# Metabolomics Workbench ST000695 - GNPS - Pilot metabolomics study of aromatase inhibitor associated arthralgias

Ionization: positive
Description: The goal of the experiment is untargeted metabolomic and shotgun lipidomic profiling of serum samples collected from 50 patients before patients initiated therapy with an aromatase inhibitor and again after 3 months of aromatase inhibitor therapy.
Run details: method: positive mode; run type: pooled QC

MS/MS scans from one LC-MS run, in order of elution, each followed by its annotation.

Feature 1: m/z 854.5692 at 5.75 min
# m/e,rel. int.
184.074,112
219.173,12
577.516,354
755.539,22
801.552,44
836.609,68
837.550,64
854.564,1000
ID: Formula only (level 4): ion C43H85NO13P+; adduct uncertain.
Peak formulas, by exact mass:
- 184.074 C5H15NO4P+
- 801.552 C40H82O13P+
- 837.550 C43H82O13P+

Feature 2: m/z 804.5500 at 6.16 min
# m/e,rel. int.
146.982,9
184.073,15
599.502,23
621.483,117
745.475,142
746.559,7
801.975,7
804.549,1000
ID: Ion C44H80NNaO8P+, likely [M+Na]+ of C44H80NO8P; structure open. Likely class: Glycerophospholipids. Estimated probability 0.91.
Peak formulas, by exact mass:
- 146.982 C2H5NaO4P+
- 745.475 C41H71NaO8P+
- 804.549 C44H80NNaO8P+ precursor

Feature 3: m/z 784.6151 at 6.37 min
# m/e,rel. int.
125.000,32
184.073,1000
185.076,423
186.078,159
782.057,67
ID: Level 4: C45H87NO7P+.
Peak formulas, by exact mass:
- 184.073 C5H15NO4P+

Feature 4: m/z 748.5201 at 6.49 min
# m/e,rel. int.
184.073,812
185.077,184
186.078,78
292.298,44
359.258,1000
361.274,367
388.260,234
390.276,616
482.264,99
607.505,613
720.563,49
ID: Ion formula C43H75NO7P+; adduct and structure open. Estimated probability 1.00.
Peak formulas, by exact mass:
- 184.073 C5H15NO4P+
- 292.298 C20H38N+
- 359.258 C23H35O3+
- 361.274 C23H37O3+
- 388.260 C20H39NO4P+
- 482.264 C25H41NO6P+

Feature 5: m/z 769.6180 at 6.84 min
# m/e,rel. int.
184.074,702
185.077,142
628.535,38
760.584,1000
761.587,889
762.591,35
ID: The ion is best explained as C44H86N2O6P+.
Peak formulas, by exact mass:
- 184.074 C5H15NO4P+

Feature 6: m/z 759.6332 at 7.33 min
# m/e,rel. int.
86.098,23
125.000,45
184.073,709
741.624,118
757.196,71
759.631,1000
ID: SM 38:1;O2, C43H87N2O6P, [M+H]+; sphingomyelin by its class-specific fragments.
Peak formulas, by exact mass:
- 125.000 C2H6O4P+
- 184.073 C5H15NO4P+
- 741.624 C43H86N2O5P+
- 759.631 C43H88N2O6P+ precursor

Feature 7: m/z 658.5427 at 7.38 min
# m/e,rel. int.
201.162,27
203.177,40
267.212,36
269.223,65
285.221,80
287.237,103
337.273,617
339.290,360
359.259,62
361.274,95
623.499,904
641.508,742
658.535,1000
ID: Ion formula probably C41H72NO5+.
Peak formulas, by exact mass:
- 267.212 C20H27+
- 285.221 C20H29O+
- 287.237 C20H31O+
- 337.273 C21H37O3+
- 339.290 C21H39O3+
- 359.259 C23H35O3+
- 361.274 C23H37O3+
- 623.499 C41H67O4+
- 658.535 C41H72NO5+ precursor

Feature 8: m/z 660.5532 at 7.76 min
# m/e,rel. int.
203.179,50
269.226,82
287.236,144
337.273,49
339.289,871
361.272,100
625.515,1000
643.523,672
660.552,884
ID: Ion formula C41H74NO5+; adduct and structure open. Estimated probability 1.00.
Peak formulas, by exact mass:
- 203.179 C15H23+
- 269.226 C20H29+
- 287.236 C20H31O+
- 337.273 C21H37O3+
- 339.289 C21H39O3+
- 361.272 C23H37O3+
- 625.515 C41H69O4+
- 660.552 C41H74NO5+ precursor

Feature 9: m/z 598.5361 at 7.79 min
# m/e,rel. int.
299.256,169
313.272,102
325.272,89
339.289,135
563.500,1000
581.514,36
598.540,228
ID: Ion C36H72NO5+, likely [M+NH4]+ of C36H68O5; structure open. Estimated probability 1.00.
Peak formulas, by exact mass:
- 299.256 C18H35O3+
- 313.272 C19H37O3+
- 325.272 C20H37O3+
- 339.289 C21H39O3+
- 563.500 C36H67O4+
- 598.540 C36H72NO5+ precursor

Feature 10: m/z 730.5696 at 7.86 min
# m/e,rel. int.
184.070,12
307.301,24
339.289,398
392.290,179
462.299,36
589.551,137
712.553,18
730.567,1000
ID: Tentative: PE O-36:2 (C41H80NO7P, [M+H]+).
Peak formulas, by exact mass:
- 339.289 C21H39O3+
- 392.290 C20H43NO4P+
- 462.299 C23H45NO6P+
- 730.567 C41H81NO7P+ precursor

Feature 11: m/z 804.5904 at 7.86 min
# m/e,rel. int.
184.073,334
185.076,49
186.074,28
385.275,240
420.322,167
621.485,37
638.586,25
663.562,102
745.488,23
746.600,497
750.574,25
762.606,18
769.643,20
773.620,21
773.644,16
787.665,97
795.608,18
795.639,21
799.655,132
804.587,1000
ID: Ion formula C47H83NO7P+; adduct and structure open. Estimated probability 0.99.
Peak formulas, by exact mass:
- 184.073 C5H15NO4P+
- 420.322 C22H47NO4P+
- 638.586 C43H76NO2+
- 750.574 C44H81NO6P+
- 804.587 C47H83NO7P+ precursor

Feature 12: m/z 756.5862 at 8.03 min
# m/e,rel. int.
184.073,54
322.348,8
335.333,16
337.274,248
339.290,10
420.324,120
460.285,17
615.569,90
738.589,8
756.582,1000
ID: Level 4: C43H83NO7P+.
Peak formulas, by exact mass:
- 184.073 C5H15NO4P+
- 335.333 C23H43O+
- 337.274 C21H37O3+
- 339.290 C21H39O3+
- 420.324 C22H47NO4P+
- 460.285 C23H43NO6P+
- 615.569 C41H75O3+
- 756.582 C43H83NO7P+ precursor

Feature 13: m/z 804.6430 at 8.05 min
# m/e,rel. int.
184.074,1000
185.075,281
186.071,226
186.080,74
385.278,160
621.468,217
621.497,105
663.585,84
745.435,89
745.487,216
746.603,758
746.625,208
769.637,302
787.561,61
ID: PC 37:0, C45H90NO8P, [M+H]+; phosphatidylcholine by its class-specific fragments.
Peak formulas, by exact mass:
- 184.074 C5H15NO4P+
- 663.585 C42H80O3P+
- 746.603 C42H85NO7P+

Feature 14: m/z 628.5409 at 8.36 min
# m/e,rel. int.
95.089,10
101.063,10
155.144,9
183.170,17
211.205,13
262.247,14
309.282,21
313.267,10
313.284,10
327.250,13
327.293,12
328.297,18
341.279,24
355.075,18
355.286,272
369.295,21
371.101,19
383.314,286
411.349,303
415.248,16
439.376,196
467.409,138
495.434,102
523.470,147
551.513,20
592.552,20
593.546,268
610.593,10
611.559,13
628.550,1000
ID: Ion C37H74NO6+, likely [M+NH4]+ of C37H70O6; structure open. Likely class: Glycerolipids. Estimated probability 0.96.
Peak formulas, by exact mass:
- 211.205 C14H27O+
- 355.286 C21H39O4+
- 383.314 C23H43O4+
- 411.349 C25H47O4+
- 439.376 C27H51O4+
- 467.409 C29H55O4+
- 523.470 C33H63O4+
- 628.550 C37H74NO6+ precursor

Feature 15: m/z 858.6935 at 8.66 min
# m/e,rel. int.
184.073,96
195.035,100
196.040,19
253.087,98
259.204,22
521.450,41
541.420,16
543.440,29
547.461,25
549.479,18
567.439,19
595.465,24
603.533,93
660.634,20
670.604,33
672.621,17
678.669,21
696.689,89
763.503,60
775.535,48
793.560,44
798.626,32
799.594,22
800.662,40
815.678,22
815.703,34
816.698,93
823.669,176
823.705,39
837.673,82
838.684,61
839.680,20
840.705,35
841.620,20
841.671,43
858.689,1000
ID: phosphatidylcholine; PC 41:1; C49H96NO8P; [M+H]+. Only the total of carbons and double bonds is known.
Peak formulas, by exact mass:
- 184.073 C5H15NO4P+
- 253.087 C16H13O3+
- 259.204 C18H27O+
- 541.420 C28H62O7P+
- 567.439 C30H64O7P+
- 603.533 C39H71O4+
- 696.689 C44H90NO4+
- 841.671 C49H94O8P+
- 858.689 C49H97NO8P+ precursor

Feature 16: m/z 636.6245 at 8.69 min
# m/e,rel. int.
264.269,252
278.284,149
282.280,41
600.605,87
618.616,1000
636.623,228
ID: Ion C41H82NO3+, likely [M+H]+ of C41H81NO3; structure open. Likely class: Sphingolipids. Estimated probability 0.99.
Peak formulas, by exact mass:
- 264.269 C18H34N+
- 278.284 C19H36N+
- 282.280 C18H36NO+
- 600.605 C41H78NO+
- 618.616 C41H80NO2+
- 636.623 C41H82NO3+ precursor

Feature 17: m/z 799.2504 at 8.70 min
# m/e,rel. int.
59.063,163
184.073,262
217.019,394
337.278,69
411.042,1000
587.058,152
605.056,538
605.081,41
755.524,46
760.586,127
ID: Not annotated.

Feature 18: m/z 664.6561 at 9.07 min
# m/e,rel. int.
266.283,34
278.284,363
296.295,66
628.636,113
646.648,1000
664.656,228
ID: Ion formula C43H86NO3+; adduct and structure open. Estimated probability 1.00.
Peak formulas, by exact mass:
- 278.284 C19H36N+
- 296.295 C19H38NO+
- 628.636 C43H82NO+
- 646.648 C43H84NO2+
- 664.656 C43H86NO3+ precursor
